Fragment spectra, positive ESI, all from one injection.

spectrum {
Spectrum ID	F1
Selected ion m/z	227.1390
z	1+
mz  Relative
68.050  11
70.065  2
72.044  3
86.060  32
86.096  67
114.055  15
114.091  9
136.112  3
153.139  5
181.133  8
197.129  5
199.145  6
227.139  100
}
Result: Neutral formula C11H18N2O3 ([M+H]+); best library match cyclo(L-Leu-L-4-Hyp), SMILES CC(C)CC1NC(=O)C2CC(O)CN2C1=O. Stereochemistry is not determined. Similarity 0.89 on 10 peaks. Eluted at 0.8 min.
Assigned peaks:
- 68.050 C4H6N+
- 86.060 C4H8NO+
- 86.096 C5H12N+
- 114.055 C5H8NO2+
- 114.091 C6H12NO+
- 136.112 C9H14N+
- 153.139 C9H17N2+
- 181.133 C10H17N2O+
- 199.145 C10H19N2O2+
- 227.139 C11H19N2O3+ (precursor)

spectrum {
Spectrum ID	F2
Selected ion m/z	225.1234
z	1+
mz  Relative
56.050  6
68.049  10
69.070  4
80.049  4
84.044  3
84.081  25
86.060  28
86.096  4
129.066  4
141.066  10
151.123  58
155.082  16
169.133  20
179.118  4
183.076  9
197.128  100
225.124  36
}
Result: Composition C11H17N2O3+; not identified further. Likely class: Carboxylic acids and derivatives. (p = 1.00). Eluted at 0.8 min.
Assigned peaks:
- 56.050 C3H6N+
- 68.049 C4H6N+
- 80.049 C5H6N+
- 84.081 C5H10N+
- 86.060 C4H8NO+
- 141.066 C6H9N2O2+
- 151.123 C9H15N2+
- 155.082 C7H11N2O2+
- 169.133 C9H17N2O+
- 179.118 C10H15N2O+
- 183.076 C8H11N2O3+
- 197.128 C10H17N2O2+
- 225.124 C11H17N2O3+ (precursor)

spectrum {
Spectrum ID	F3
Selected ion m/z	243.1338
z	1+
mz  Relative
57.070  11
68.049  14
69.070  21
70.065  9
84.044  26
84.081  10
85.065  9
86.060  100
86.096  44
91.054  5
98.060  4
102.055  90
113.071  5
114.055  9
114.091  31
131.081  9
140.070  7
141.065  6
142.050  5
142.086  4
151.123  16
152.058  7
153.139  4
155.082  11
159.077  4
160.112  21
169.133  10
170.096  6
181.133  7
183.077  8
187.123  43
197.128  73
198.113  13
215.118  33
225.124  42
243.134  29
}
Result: Ion C11H19N2O4+, likely [M+H]+ of C11H18N2O4; structure open. (p = 0.80). Eluted at 0.8 min.
Assigned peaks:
- 57.070 C4H9+
- 68.049 C4H6N+
- 69.070 C5H9+
- 70.065 C4H8N+
- 84.044 C4H6NO+
- 84.081 C5H10N+
- 85.065 C5H9O+
- 86.060 C4H8NO+
- 86.096 C5H12N+
- 91.054 C7H7+
- 98.060 C5H8NO+
- 102.055 C4H8NO2+
- 113.071 C5H9N2O+
- 114.055 C5H8NO2+
- 114.091 C6H12NO+
- 131.081 C5H11N2O2+
- 140.070 C7H10NO2+
- 141.065 C6H9N2O2+
- 142.050 C6H8NO3+
- 151.123 C9H15N2+
- 155.082 C7H11N2O2+
- 169.133 C9H17N2O+
- 181.133 C10H17N2O+
- 183.077 C8H11N2O3+
- 197.128 C10H17N2O2+
- 198.113 C10H16NO3+
- 225.124 C11H17N2O3+
- 243.134 C11H19N2O4+ (precursor)

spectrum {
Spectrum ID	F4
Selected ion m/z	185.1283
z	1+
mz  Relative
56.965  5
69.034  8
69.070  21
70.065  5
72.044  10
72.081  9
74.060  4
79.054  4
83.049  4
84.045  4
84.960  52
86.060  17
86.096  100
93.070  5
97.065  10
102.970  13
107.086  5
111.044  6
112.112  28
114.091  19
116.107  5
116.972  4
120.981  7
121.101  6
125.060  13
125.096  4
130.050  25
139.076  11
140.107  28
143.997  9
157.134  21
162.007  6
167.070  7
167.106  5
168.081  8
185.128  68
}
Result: Composition C9H17N2O2+; not identified further. (p = 0.94). Eluted at 0.8 min.
Assigned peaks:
- 69.034 C4H5O+
- 69.070 C5H9+
- 70.065 C4H8N+
- 72.044 C3H6NO+
- 72.081 C4H10N+
- 83.049 C5H7O+
- 86.060 C4H8NO+
- 86.096 C5H12N+
- 93.070 C7H9+
- 97.065 C6H9O+
- 107.086 C8H11+
- 111.044 C6H7O2+
- 112.112 C7H14N+
- 114.091 C6H12NO+
- 116.107 C6H14NO+
- 125.060 C7H9O2+
- 139.076 C8H11O2+
- 140.107 C8H14NO+
- 157.134 C8H17N2O+
- 185.128 C9H17N2O2+ (precursor)

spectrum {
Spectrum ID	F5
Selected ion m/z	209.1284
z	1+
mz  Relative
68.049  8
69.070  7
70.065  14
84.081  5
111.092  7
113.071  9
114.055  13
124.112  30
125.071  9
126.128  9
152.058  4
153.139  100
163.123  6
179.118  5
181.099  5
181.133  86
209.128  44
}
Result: Composition C11H17N2O2+; not identified further. (p = 0.94). Eluted at 0.9 min.
Assigned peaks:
- 68.049 C4H6N+
- 69.070 C5H9+
- 70.065 C4H8N+
- 84.081 C5H10N+
- 111.092 C6H11N2+
- 113.071 C5H9N2O+
- 114.055 C5H8NO2+
- 124.112 C8H14N+
- 125.071 C6H9N2O+
- 126.128 C8H16N+
- 153.139 C9H17N2+
- 163.123 C10H15N2+
- 179.118 C10H15N2O+
- 181.133 C10H17N2O+
- 209.128 C11H17N2O2+ (precursor)

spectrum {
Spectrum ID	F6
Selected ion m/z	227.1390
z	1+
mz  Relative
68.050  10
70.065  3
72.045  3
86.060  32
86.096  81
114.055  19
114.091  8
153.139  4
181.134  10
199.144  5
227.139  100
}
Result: [M+H]+, C11H18N2O3, CC(C)CC1NC(=O)C2CC(O)CN2C1=O, cyclo(L-Leu-L-4-Hyp) [level 2] No standard was run, so an isomer is possible. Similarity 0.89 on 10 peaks. Eluted at 0.9 min.
Assigned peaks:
- 68.050 C4H6N+
- 86.060 C4H8NO+
- 86.096 C5H12N+
- 114.055 C5H8NO2+
- 114.091 C6H12NO+
- 153.139 C9H17N2+
- 181.134 C10H17N2O+
- 199.144 C10H19N2O2+
- 227.139 C11H19N2O3+ (precursor)

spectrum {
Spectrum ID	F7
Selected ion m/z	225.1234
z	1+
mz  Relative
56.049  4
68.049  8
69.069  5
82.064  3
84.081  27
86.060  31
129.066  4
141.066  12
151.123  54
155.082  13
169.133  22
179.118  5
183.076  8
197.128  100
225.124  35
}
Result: Composition C11H17N2O3+; not identified further. (p = 1.00). Eluted at 0.9 min.
Assigned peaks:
- 56.049 C3H6N+
- 68.049 C4H6N+
- 69.069 C5H9+
- 84.081 C5H10N+
- 86.060 C4H8NO+
- 129.066 C5H9N2O2+
- 141.066 C6H9N2O2+
- 151.123 C9H15N2+
- 155.082 C7H11N2O2+
- 169.133 C9H17N2O+
- 179.118 C10H15N2O+
- 183.076 C8H11N2O3+
- 197.128 C10H17N2O2+
- 225.124 C11H17N2O3+ (precursor)

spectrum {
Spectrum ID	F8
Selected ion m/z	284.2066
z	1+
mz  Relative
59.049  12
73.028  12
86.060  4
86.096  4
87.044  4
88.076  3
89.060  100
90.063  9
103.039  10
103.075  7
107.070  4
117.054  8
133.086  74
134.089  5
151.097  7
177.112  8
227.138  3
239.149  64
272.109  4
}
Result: Ion C12H30NO6+, likely [M+NH4]+ of C12H26O6; structure open. (p = 0.91). Eluted at 0.9 min.
Ranked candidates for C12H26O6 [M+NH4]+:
- 3,6,9,12,15-Pentaoxaheptadecan-1-ol, CCOCCOCCOCCOCCOCCO (0.33)
- other (0.67)
Assigned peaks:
- 59.049 C3H7O+
- 73.028 C3H5O2+
- 89.060 C4H9O2+
- 103.039 C4H7O3+
- 103.075 C5H11O2+
- 117.054 C5H9O3+
- 133.086 C6H13O3+
- 151.097 C6H15O4+
- 239.149 C10H23O6+

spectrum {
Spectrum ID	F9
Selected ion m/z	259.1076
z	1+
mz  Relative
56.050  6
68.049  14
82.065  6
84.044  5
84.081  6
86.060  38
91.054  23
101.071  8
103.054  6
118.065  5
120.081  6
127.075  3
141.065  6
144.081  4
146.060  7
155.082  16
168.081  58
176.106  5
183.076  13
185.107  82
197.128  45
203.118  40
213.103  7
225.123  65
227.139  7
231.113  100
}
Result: Composition C14H15N2O3+; not identified further. (p = 0.99). Eluted at 1.0 min.
Ranked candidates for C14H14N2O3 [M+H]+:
- O=C1NC(=Cc2ccccc2)C(=O)N2CC(O)CC12 (in silico) (0.19)
- O=C1C(=Cc2ccccc2)NC(=O)C2(O)CCCN12 (0.04)
- other (0.77)
Assigned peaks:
- 56.050 C3H6N+
- 68.049 C4H6N+
- 82.065 C5H8N+
- 84.044 C4H6NO+
- 84.081 C5H10N+
- 86.060 C4H8NO+
- 91.054 C7H7+
- 101.071 C4H9N2O+
- 103.054 C8H7+
- 118.065 C8H8N+
- 120.081 C8H10N+
- 141.065 C6H9N2O2+
- 144.081 C10H10N+
- 146.060 C9H8NO+
- 155.082 C7H11N2O2+
- 168.081 C12H10N+
- 176.106 C11H14NO+
- 183.076 C8H11N2O3+
- 185.107 C12H13N2+
- 203.118 C12H15N2O+
- 213.103 C13H13N2O+
- 231.113 C13H15N2O2+

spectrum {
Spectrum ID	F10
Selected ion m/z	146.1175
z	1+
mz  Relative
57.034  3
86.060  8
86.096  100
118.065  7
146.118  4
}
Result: Composition C7H16NO2+; not identified further. Likely class: Carboxylic acids and derivatives. (p = 1.00). Eluted at 1.0 min.
Assigned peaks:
- 86.060 C4H8NO+
- 86.096 C5H12N+
- 146.118 C7H16NO2+ (precursor)

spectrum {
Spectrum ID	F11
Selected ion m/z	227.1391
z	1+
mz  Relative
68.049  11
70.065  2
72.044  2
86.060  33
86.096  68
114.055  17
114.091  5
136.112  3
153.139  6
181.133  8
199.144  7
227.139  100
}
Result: C11H18N2O3, seen as [M+H]+. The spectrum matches cyclo(L-Leu-L-4-Hyp), CC(C)CC1NC(=O)C2CC(O)CN2C1=O (MSI level 2). No standard was run, so an isomer is possible. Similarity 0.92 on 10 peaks. Eluted at 1.0 min.
Assigned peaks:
- 68.049 C4H6N+
- 86.060 C4H8NO+
- 86.096 C5H12N+
- 114.055 C5H8NO2+
- 114.091 C6H12NO+
- 136.112 C9H14N+
- 153.139 C9H17N2+
- 181.133 C10H17N2O+
- 199.144 C10H19N2O2+
- 227.139 C11H19N2O3+ (precursor)

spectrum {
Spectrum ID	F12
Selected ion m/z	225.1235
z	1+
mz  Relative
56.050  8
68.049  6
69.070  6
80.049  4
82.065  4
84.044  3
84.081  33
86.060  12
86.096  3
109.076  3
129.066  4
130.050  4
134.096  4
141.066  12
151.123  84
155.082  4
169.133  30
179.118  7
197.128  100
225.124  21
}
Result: Composition C11H17N2O3+; not identified further. Likely class: Carboxylic acids and derivatives. (p = 1.00). Eluted at 1.0 min.
Assigned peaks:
- 56.050 C3H6N+
- 68.049 C4H6N+
- 69.070 C5H9+
- 80.049 C5H6N+
- 84.081 C5H10N+
- 86.060 C4H8NO+
- 141.066 C6H9N2O2+
- 151.123 C9H15N2+
- 155.082 C7H11N2O2+
- 169.133 C9H17N2O+
- 179.118 C10H15N2O+
- 197.128 C10H17N2O2+
- 225.124 C11H17N2O3+ (precursor)

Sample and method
Source given for the study: community of bacterial strains
MS platform: Q Exactive Plus
Study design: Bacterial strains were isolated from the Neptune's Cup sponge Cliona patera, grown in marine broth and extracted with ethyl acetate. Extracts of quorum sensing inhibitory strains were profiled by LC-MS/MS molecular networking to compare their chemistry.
Run details: method: Q Exactive Plus, C18, positive mode; medium: marine broth; extract: ethyl acetate; setting: sponge outer cup; material: bacterial culture ethyl acetate extract
Study: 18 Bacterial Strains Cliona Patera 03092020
